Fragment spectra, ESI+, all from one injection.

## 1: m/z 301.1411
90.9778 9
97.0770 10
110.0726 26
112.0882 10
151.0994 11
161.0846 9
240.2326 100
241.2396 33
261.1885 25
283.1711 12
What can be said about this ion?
No confident match or formula. It comes off at 459 s.

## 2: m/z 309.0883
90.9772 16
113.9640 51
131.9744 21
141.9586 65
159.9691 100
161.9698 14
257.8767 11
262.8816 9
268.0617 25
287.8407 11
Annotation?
No annotation. It comes off at 468 s.

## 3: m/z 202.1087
93.0452 6 C5H5N2+
120.0559 17 C6H6N3+ loss of C4H6N2
134.0713 6 C7H8N3+ loss of C3H4N2
135.0666 5 C6H7N4+ loss of C4H5N
161.0822 100 C8H9N4+ loss of C2H3N
162.0872 10
163.0975 5 C8H11N4+ loss of C2HN
175.0978 5 C9H11N4+ loss of HCN
179.0927 11
202.1087 28 precursor
What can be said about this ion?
Composition C10H12N5+; not identified further. Confidence 0.99. It comes off at 459 s.

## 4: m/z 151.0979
83.0610 9 C4H7N2+ loss of C3H4N2
109.0764 17 C6H9N2+ loss of CH2N2
110.0716 57 C5H8N3+ loss of C2H3N
111.0795 100
111.0912 19 C6H11N2+ loss of CN2
112.0877 30 C5H10N3+ loss of C2HN
124.0871 20 C6H10N3+ loss of HCN
134.0713 10 C7H8N3+ loss of NH3
136.0869 11
151.0977 88 precursor
Annotation?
Composition C7H11N4+; not identified further. Confidence 0.99. It comes off at 462 s.

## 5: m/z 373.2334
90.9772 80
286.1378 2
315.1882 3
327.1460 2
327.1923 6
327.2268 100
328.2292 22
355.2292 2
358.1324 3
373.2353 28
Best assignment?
Unknown. It comes off at 458 s.

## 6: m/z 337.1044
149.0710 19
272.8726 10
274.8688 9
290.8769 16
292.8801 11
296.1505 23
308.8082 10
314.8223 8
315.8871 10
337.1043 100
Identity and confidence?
No annotation. It comes off at 476 s.

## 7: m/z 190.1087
80.0501 10 C5H6N+
107.0608 14 C6H7N2+ loss of C3H5N3
108.0561 11 C5H6N3+ loss of C4H6N2
110.0716 14 C5H8N3+ loss of C4H4N2
124.0871 12 C6H10N3+ loss of C3H2N2
148.0867 21 C8H10N3+ loss of CH2N2
149.0821 100 C7H9N4+ loss of C2H3N
167.0066 16
173.0820 10 C9H9N4+ loss of NH3
190.1089 26 precursor
Best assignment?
Composition C9H12N5+; not identified further. Confidence 0.97. It comes off at 460 s.

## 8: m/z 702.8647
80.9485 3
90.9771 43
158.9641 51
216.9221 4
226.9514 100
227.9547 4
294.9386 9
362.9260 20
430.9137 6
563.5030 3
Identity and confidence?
Not annotated. It comes off at 466 s.

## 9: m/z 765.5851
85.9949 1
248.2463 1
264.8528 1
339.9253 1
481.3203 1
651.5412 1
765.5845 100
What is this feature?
No confident match or formula. It comes off at 459 s.

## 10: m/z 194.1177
113.9640 4
135.0441 47 C8H7O2+ loss of C3H9N
136.0476 5
141.9702 6
142.9781 4
149.9614 4
170.9729 13
172.9772 4
188.9272 7
194.1176 100 precursor
What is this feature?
Composition C11H16NO2+; not identified further. Confidence 0.90. It comes off at 511 s.

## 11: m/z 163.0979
81.0453 31 C4H5N2+ loss of C4H6N2
82.0531 29
83.0610 15 C4H7N2+ loss of C4H4N2
95.0609 14 C5H7N2+ loss of C3H4N2
97.0765 12 C5H9N2+ loss of C3H2N2
122.0716 90 C6H8N3+ loss of C2H3N
123.0793 33 C6H9N3+•
136.0870 36 C7H10N3+ loss of HCN
140.0818 11
163.0978 100 precursor
Which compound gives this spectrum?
Composition C8H11N4+; not identified further. Confidence 1.00. It comes off at 462 s.

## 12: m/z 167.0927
83.0610 3
109.0764 6 C6H9N2+ loss of CH2N2O
111.0920 4
123.0920 3
124.0872 43 C6H10N3+ loss of HNCO
125.0823 100 C5H9N4+ loss of C2H2O
126.0858 6
126.1025 4
150.1024 5
167.0918 14 precursor
What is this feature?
Likely formula C7H10N4O ([M+H]+, ion C7H11N4O+). Confidence 0.94. It comes off at 464 s.
Possible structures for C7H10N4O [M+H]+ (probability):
CC(=O)Nc1nc(C)nc(C)n1 (in silico), p=6%
CC(=O)Nc1nnc(C)c(C)n1 (in silico), p=5%
N-[6-(methylamino)pyrimidin-4-yl]acetamide, CNc1cc(NC(C)=O)ncn1, p=4%
something else, p=85%

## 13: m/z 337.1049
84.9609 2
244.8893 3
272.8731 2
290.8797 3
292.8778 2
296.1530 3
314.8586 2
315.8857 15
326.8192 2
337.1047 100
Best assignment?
Unassigned. It comes off at 481 s.

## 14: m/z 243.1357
90.9771 12
107.9672 47
110.0730 13
161.0822 74 C8H9N4+ loss of C4H6N2
179.0926 21
202.1087 100 C10H12N5+ loss of C2H3N
203.1132 11
220.1191 54
226.1796 12
243.1366 42 precursor
Annotation?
Composition C12H15N6+; not identified further. This ion alone may not settle the call. Confidence 0.97. It comes off at 456 s.

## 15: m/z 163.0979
81.0454 34 C4H5N2+ loss of C4H6N2
82.0531 29
83.0610 16 C4H7N2+ loss of C4H4N2
95.0609 13 C5H7N2+ loss of C3H4N2
122.0716 94 C6H8N3+ loss of C2H3N
123.0793 32 C6H9N3+•
136.0870 39 C7H10N3+ loss of HCN
140.0819 12
148.0868 11
163.0978 100 precursor
What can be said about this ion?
Composition C8H11N4+; not identified further. Confidence 1.00. It comes off at 456 s.

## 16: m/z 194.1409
85.0766 49 C4H9N2+
110.0717 73 C5H8N3+ loss of C4H8N2
111.0921 79 C6H11N2+ loss of C3H5N3
112.0873 100 C5H10N3+ loss of C4H6N2
135.0443 80
136.0870 82 C7H10N3+ loss of C2H6N2
149.0822 57 C7H9N4+ loss of C2H7N
153.1154 53
177.1135 64
194.1426 79 precursor
Best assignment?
Composition C9H16N5+; not identified further. Confidence 0.99. It comes off at 455 s.

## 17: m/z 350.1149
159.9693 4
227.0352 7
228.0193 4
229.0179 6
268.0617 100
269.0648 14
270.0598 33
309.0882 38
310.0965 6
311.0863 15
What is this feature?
Unassigned. It comes off at 468 s.

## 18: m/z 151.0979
83.0610 8 C4H7N2+ loss of C3H4N2
109.0765 17 C6H9N2+ loss of CH2N2
110.0717 53 C5H8N3+ loss of C2H3N
111.0795 100
111.0913 18 C6H11N2+ loss of CN2
112.0878 25 C5H10N3+ loss of C2HN
124.0871 20 C6H10N3+ loss of HCN
134.0713 9 C7H8N3+ loss of NH3
136.0870 10
151.0978 87 precursor
Which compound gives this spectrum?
Composition C7H11N4+; not identified further. Confidence 0.99. It comes off at 456 s.

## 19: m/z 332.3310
90.9778 1
91.0548 42 C7H7+
92.0589 3
128.9550 2
129.9890 1
149.0599 4
240.2684 24 C16H34N+ loss of C7H8
241.2723 5
332.3309 100 precursor
Identity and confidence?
Composition C23H42N+; not identified further. Class: Benzene and substituted derivatives. Confidence 1.00. It comes off at 457 s.

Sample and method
Organism or sample type: Homo sapiens
Mass spectrometer: Q Exactive
Preparation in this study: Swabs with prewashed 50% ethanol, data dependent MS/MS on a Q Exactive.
Material: skin or object surface swab
Extract: 50% ethanol swab
Dataset: MS Group 4 Person 4.1 through 4.4
Accession: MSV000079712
